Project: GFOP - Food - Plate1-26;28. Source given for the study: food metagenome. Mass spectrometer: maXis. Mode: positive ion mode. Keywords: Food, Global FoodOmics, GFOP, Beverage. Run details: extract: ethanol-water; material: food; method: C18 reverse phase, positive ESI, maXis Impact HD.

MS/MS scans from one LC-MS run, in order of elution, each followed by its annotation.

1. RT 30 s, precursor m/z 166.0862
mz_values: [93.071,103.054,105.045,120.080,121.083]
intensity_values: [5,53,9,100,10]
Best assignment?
[M+H]+, C9H11NO2, c1cccc(CC(N)C(=O)O)c1, Phenylalanine [level 2].
Assigned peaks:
93.071 C7H9+ (C2H3NO2 lost)
103.054 C8H7+ (CH5NO2 lost)
120.080 C8H10N+ phenylalanine immonium

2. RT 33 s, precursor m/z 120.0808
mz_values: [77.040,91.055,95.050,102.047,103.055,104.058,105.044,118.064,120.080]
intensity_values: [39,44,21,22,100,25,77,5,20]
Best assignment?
The ion is C8H10N+. Possibly formed in the source.
Assigned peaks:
91.055 C7H7+ (CH3N lost)
102.047 C8H6+•
103.055 C8H7+ (NH3 lost)
120.080 C8H10N+ (precursor)

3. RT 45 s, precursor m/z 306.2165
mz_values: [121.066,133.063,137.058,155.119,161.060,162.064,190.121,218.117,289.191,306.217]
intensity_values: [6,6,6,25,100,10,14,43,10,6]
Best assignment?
Likely formula C17H27N3O2 ([M+H]+, ion C17H28N3O2+).
Assigned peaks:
155.119 C8H15N2O+
161.060 C10H9O2+
218.117 C13H16NO2+ (C4H12N2 lost)
289.191 C17H25N2O2+ (NH3 lost)
306.217 C17H28N3O2+ (precursor)
Candidates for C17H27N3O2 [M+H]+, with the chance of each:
27% COc1ccc(C=CC(=O)NCCCNCCCCN)cc1
7% COc1ccc(C2CC(O)=NCCCNCCCCN2)cc1 (in silico)
6% 4-(4-methoxyphenyl)-1,5,9-triazacyclotridecan-2-one, COc1ccc(C2CC(=O)NCCCCNCCCN2)cc1
3% COc1ccc(C=CC(=O)NCCCCNCCCN)cc1 (in silico)
57% not listed

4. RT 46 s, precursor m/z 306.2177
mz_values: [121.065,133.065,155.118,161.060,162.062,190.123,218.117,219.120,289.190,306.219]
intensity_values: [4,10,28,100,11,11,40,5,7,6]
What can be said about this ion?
Likely formula C17H27N3O2 ([M+H]+, ion C17H28N3O2+).
Assigned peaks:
121.065 C8H9O+
133.065 C9H9O+
155.118 C8H15N2O+
161.060 C10H9O2+
190.123 C12H16NO+
218.117 C13H16NO2+ (C4H12N2 lost)
289.190 C17H25N2O2+ (NH3 lost)
306.219 C17H28N3O2+ (precursor)
Candidates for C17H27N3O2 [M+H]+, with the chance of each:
27% COc1ccc(C=CC(=O)NCCCNCCCCN)cc1
7% COc1ccc(C2CC(O)=NCCCNCCCCN2)cc1 (in silico)
6% 4-(4-methoxyphenyl)-1,5,9-triazacyclotridecan-2-one, COc1ccc(C2CC(=O)NCCCCNCCCN2)cc1
3% COc1ccc(C=CC(=O)NCCCCNCCCN)cc1 (in silico)
57% not listed

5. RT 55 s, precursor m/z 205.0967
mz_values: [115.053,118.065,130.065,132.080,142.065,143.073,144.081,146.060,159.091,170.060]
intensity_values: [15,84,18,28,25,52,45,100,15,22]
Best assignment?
Level 2: Tryptophan | C11H12N2O2 | [M+H]+ | NC(Cc1c[nH]c2ccccc12)C(=O)O.
Assigned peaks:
115.053 C9H7+ (C2H6N2O2 lost)
118.065 C8H8N+ (C3H5NO2 lost)
130.065 C9H8N+ indolylmethyl (quinolinium)
132.080 C9H10N+ (C2H3NO2 lost)
142.065 C10H8N+ (CH5NO2 lost)
143.073 C10H9N+•
144.081 C10H10N+ (CH3NO2 lost)
146.060 C9H8NO+ (C2H5NO lost)
170.060 C11H8NO+ (H2O + NH3 lost)

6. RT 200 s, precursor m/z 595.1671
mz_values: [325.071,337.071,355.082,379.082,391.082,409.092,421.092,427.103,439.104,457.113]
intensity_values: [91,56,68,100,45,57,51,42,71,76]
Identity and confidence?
C27H30O15, seen as [M+H]+. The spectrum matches Vicenin 2, O=c1cc(-c2ccc(O)cc2)oc2c(C3OC(CO)C(O)C(O)C3O)c(O)c(C3OC(CO)C(O)C(O)C3O)c(O)c12 (MSI level 2). Ambiguous: 5,7-dihydroxy-3-(4-hydroxyphenyl)-6,8-bis[3,4,5-trihydroxy-6-(hydroxymethyl)oxan-2-yl]chromen-4-one (O=c1c(-c2ccc(O)cc2)coc2c(C3OC(CO)C(O)C(O)C3O)c(O)c(C3OC(CO)C(O)C(O)C3O)c(O)c12) fits too.
Assigned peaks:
325.071 C18H13O6+
337.071 C19H13O6+
355.082 C19H15O7+
427.103 C22H19O9+
457.113 C23H21O10+

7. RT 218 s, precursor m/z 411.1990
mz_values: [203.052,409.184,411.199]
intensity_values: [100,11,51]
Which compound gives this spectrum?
Likely formula C19H32O8 ([M+Na]+, ion C19H32NaO8+).
Assigned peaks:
203.052 C6H12NaO6+
411.199 C19H32NaO8+ (precursor)

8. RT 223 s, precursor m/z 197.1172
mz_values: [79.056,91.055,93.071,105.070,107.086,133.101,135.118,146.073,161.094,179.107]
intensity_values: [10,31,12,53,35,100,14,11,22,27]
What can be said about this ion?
C11H16O3, seen as [M+H]+. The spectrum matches Loliolide, CC1(C)CC(O)CC2(C)OC(=O)C=C12 (MSI level 2). (Organoheterocyclic compounds / Benzofurans).
Assigned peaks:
91.055 C7H7+
93.071 C7H9+
105.070 C8H9+ (C3H8O3 lost)
107.086 C8H11+ (C3H6O3 lost)
133.101 C10H13+ (CH2O2 + H2O lost)
135.118 C10H15+ (CH2O3 lost)
146.073 C10H10O+•
179.107 C11H15O2+ (H2O lost)

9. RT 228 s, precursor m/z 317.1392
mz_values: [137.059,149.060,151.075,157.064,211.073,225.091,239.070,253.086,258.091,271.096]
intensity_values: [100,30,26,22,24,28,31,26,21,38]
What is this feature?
Likely formula C18H20O5 ([M+H]+, ion C18H21O5+).
Assigned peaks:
137.059 C8H9O2+
149.060 C9H9O2+
151.075 C9H11O2+
157.064 C11H9O+
225.091 C15H13O2+ (C3H8O3 lost)
239.070 C15H11O3+ (C3H10O2 lost)
253.086 C16H13O3+ (C2H8O2 lost)
271.096 C16H15O4+ (C2H6O lost)

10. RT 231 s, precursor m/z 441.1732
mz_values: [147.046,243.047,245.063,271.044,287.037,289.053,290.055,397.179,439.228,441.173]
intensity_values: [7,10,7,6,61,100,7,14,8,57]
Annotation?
Likely formula C19H30O10 ([M+Na]+, ion C19H30NaO10+).
Assigned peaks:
243.047 C8H12NaO7+
245.063 C8H14NaO7+
271.044 C11H11O8+
287.037 C9H12NaO9+
289.053 C9H14NaO9+
441.173 C19H30NaO10+ (precursor)
Candidates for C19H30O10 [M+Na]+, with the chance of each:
17% CC(C)C1=CC(OC2OC(COC(=O)CC(=O)O)C(O)C(O)C2O)C(C)(O)CC1
5% C=CC(C)(O)CCC=C(C)COC1OC(COC(=O)CC(=O)O)C(O)C(O)C1O (in silico)
78% not listed

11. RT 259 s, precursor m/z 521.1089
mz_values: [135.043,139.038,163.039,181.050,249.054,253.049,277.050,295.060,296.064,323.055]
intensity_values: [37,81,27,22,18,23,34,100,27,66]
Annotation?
Likely formula C27H20O11 ([M+H]+, ion C27H21O11+).
Assigned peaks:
135.043 C8H7O2+
139.038 C7H7O3+
163.039 C9H7O3+
181.050 C9H9O4+
249.054 C16H9O3+
253.049 C15H9O4+
277.050 C17H9O4+
295.060 C17H11O5+
323.055 C18H11O6+
Candidates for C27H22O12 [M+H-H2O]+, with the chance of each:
9% Lithospermic acid, O=C(C=Cc1ccc(O)c2c1C(C(=O)O)C(c1ccc(O)c(O)c1)O2)OC(Cc1ccc(O)c(O)c1)C(=O)O
8% O=C(O)C=Cc1ccc(O)c2c1C(C(=O)OC(Cc1ccc(O)c(O)c1)C(=O)O)C(c1ccc(O)c(O)c1)O2
83% not listed

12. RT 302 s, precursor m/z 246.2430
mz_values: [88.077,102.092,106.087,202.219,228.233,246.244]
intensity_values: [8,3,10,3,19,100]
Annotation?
The ion is C14H32NO2+. Likely class: Fatty Acyls.
Assigned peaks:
228.233 C14H30NO+ (H2O lost)
246.244 C14H32NO2+ (precursor)

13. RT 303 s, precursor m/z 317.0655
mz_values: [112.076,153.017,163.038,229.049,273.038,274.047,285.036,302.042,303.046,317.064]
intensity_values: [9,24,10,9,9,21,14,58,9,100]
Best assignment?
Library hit: Isorhamnetin; C16H12O7; [M+H]+; COc1cc(-c2oc3cc(O)cc(O)c3c(=O)c2O)ccc1O. Alternative with the same formula: Tamarixetin (COc1ccc(-c2oc3cc(O)cc(O)c3c(=O)c2O)cc1O). Compound class: Flavonoids.
Assigned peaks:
229.049 C13H9O4+ (C3H4O3 lost)
274.047 C14H10O6+•
302.042 C15H10O7+•
317.064 C16H13O7+ (precursor)

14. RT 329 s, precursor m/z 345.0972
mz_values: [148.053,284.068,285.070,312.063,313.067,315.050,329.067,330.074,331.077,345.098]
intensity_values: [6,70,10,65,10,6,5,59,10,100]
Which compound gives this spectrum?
Likely formula C18H16O7 ([M+H]+, ion C18H17O7+). Likely class: Flavonoids.
Assigned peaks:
284.068 C16H12O5+•
312.063 C17H12O6+•
315.050 C16H11O7+ (C2H6 lost)
329.067 C17H13O7+ (CH4 lost)
330.074 C17H14O7+•
345.098 C18H17O7+ (precursor)
Candidates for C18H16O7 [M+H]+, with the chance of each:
50% Cirsilineol, COc1cc(-c2cc(=O)c3c(O)c(OC)c(OC)cc3o2)ccc1O
31% Eupatorin, COc1ccc(-c2cc(=O)c3c(O)c(OC)c(OC)cc3o2)cc1O
19% not listed

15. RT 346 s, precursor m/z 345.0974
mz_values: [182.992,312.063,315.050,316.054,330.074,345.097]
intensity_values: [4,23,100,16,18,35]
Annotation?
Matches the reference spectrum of Nevadensin. Formula C18H16O7, ion [M+H]+, structure COc1ccc(-c2cc(=O)c3c(O)c(OC)c(O)c(OC)c3o2)cc1. Compound class: Phenylpropanoids and polyketides > Flavonoids.
Assigned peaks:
312.063 C17H12O6+•
315.050 C16H11O7+ (C2H6 lost)
330.074 C17H14O7+•
345.097 C18H17O7+ (precursor)

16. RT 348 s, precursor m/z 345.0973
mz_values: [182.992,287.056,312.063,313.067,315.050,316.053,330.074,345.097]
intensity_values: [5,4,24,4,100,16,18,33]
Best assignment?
[M+H]+ of Nevadensin (C18H16O7); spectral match. COc1ccc(-c2cc(=O)c3c(O)c(OC)c(O)c(OC)c3o2)cc1. Compound class: Flavonoids.
Assigned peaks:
287.056 C15H11O6+ (C3H6O lost)
312.063 C17H12O6+•
315.050 C16H11O7+ (C2H6 lost)
330.074 C17H14O7+•
345.097 C18H17O7+ (precursor)

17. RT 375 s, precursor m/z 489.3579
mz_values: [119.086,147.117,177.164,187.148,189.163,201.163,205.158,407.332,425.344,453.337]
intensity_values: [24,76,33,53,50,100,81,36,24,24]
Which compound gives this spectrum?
[M+H]+, C30H48O5, CC1CCC2(C(=O)O)CCC3(C)C(=CCC4C5(C)CC(O)C(O)C(C)(C)C5CCC43C)C2C1(C)O, euscaphic acid [level 2].
Assigned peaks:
119.086 C9H11+
147.117 C11H15+
177.164 C13H21+
187.148 C14H19+
189.163 C14H21+
201.163 C15H21+
205.158 C14H21O+
407.332 C29H43O+ (CH6O4 lost)
453.337 C30H45O3+ (2 H2O lost)

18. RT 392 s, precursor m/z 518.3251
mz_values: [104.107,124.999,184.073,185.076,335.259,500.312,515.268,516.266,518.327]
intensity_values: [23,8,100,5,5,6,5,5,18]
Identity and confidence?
LPC 18:3, C26H48NO7P, [M+H]+; lysophosphatidylcholine by its class-specific fragments.
Assigned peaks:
104.107 C5H14NO+
124.999 C2H6O4P+
184.073 C5H15NO4P+
335.259 C21H35O3+
500.312 C26H47NO6P+ (H2O lost)
518.327 C26H49NO7P+ (precursor)

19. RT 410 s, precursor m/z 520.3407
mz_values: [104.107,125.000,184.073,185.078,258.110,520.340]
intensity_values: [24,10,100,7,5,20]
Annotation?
[M+H]+ of LPC 18:2, C26H50NO7P (rule-based lipid annotation).
Assigned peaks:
104.107 C5H14NO+
125.000 C2H6O4P+
184.073 C5H15NO4P+
258.110 C8H21NO6P+
520.340 C26H51NO7P+ (precursor)

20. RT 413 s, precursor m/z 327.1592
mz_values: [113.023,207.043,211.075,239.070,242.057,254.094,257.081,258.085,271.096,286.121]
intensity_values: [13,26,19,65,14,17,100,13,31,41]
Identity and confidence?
Likely formula C20H22O4 ([M+H]+, ion C20H23O4+).
Assigned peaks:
113.023 C5H5O3+
211.075 C14H11O2+
239.070 C15H11O3+ (C5H12O lost)
242.057 C14H10O4+•
254.094 C16H14O3+•
257.081 C15H13O4+ (C5H10 lost)
271.096 C16H15O4+ (C4H8 lost)
286.121 C17H18O4+•
Candidates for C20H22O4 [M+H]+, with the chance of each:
42% Dehydrodieugenol, C=CCc1cc(OC)c(O)c(-c2cc(CC=C)cc(OC)c2O)c1
10% C=CCc1cc(OC)c(O)cc1-c1cc(O)c(OC)cc1CC=C
7% C=CCc1cc(-c2cccc(OC)c2O)c(O)c(OC)c1CC=C
6% C=CCc1cc(O)c(O)c(-c2cc(CC=C)cc(OC)c2OC)c1
5% C=CCc1cc(O)c(-c2c(O)cc(CC=C)cc2OC)c(OC)c1
30% not listed

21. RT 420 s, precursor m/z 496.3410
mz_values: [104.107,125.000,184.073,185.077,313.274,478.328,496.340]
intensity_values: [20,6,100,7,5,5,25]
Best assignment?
Fragments are those of a lysophosphatidylcholine. Mass fits LPC 16:0, C24H50NO7P, as [M+H]+. Branching and the place of the chain on the backbone are not determined.
Assigned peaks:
104.107 C5H14NO+
125.000 C2H6O4P+
184.073 C5H15NO4P+
313.274 C19H37O3+
478.328 C24H49NO6P+ (H2O lost)
496.340 C24H51NO7P+ (precursor)

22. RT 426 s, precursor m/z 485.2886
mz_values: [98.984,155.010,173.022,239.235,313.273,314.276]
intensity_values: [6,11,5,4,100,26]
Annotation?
Lipid LPG 16:0 (C22H45O9P, [M+H]+), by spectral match. (lysophosphatidylglycerol).
Assigned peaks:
155.010 C3H8O5P+
313.273 C19H37O3+

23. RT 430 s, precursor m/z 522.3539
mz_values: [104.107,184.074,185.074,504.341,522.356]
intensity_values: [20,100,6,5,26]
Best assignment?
[M+H]+ of LPC 18:1, C26H52NO7P (rule-based lipid annotation).
Assigned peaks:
104.107 C5H14NO+
184.074 C5H15NO4P+
522.356 C26H53NO7P+ (precursor)

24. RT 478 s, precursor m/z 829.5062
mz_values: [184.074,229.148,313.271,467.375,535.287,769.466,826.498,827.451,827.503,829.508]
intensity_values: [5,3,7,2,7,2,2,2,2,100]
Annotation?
Unknown.

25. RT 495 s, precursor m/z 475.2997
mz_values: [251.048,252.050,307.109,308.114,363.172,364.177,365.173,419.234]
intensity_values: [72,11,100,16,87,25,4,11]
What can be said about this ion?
Likely formula C28H43O4P ([M+H]+, ion C28H44O4P+).
Assigned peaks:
251.048 C12H12O4P+
307.109 C16H20O4P+
363.172 C20H28O4P+
419.234 C24H36O4P+ (C4H8 lost)
Candidates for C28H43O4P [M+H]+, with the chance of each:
30% bis(2,4-ditert-butylphenyl) hydrogen phosphate, CC(C)(C)c1ccc(OP(=O)(O)Oc2ccc(C(C)(C)C)cc2C(C)(C)C)c(C(C)(C)C)c1
7% bis(2,6-ditert-butylphenyl) hydrogen phosphate, CC(C)(C)c1cccc(C(C)(C)C)c1OP(=O)(O)Oc1c(C(C)(C)C)cccc1C(C)(C)C
4% CC(C)(C)CC(C)(C)c1ccc(OP(=O)(O)Oc2ccc(C(C)(C)CC(C)(C)C)cc2)cc1
3% bis(3,5-ditert-butylphenyl) hydrogen phosphate, CC(C)(C)c1cc(OP(=O)(O)Oc2cc(C(C)(C)C)cc(C(C)(C)C)c2)cc(C(C)(C)C)c1
56% not listed

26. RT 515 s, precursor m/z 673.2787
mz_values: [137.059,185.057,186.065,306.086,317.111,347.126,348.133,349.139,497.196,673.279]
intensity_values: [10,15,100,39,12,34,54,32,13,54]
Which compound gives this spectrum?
Unassigned.

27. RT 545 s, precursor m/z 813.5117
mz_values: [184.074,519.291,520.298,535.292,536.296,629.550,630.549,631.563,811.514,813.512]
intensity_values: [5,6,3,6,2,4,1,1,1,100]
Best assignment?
Unknown.

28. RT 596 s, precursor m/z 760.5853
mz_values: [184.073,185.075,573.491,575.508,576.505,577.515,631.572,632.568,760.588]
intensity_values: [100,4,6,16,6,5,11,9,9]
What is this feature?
Fragments are those of a phosphatidylcholine. Mass fits PC 34:1, C42H82NO8P, as [M+H]+.
Assigned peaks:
184.073 C5H15NO4P+
575.508 C40H65NO+•
760.588 C42H83NO8P+ (precursor)

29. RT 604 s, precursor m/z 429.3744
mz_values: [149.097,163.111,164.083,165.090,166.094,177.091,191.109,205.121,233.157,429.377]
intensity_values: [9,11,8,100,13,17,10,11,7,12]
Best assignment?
The ion is C29H49O2+. Likely class: Prenol lipids.
Assigned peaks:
149.097 C10H13O+
165.090 C10H13O2+
177.091 C11H13O2+
429.377 C29H49O2+ (precursor)
Candidates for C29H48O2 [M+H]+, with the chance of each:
26% Cc1c(C)c2c(c(C)c1O)CCC(C)(C=CCC(C)CCCC(C)CCCC(C)C)O2
74% not listed
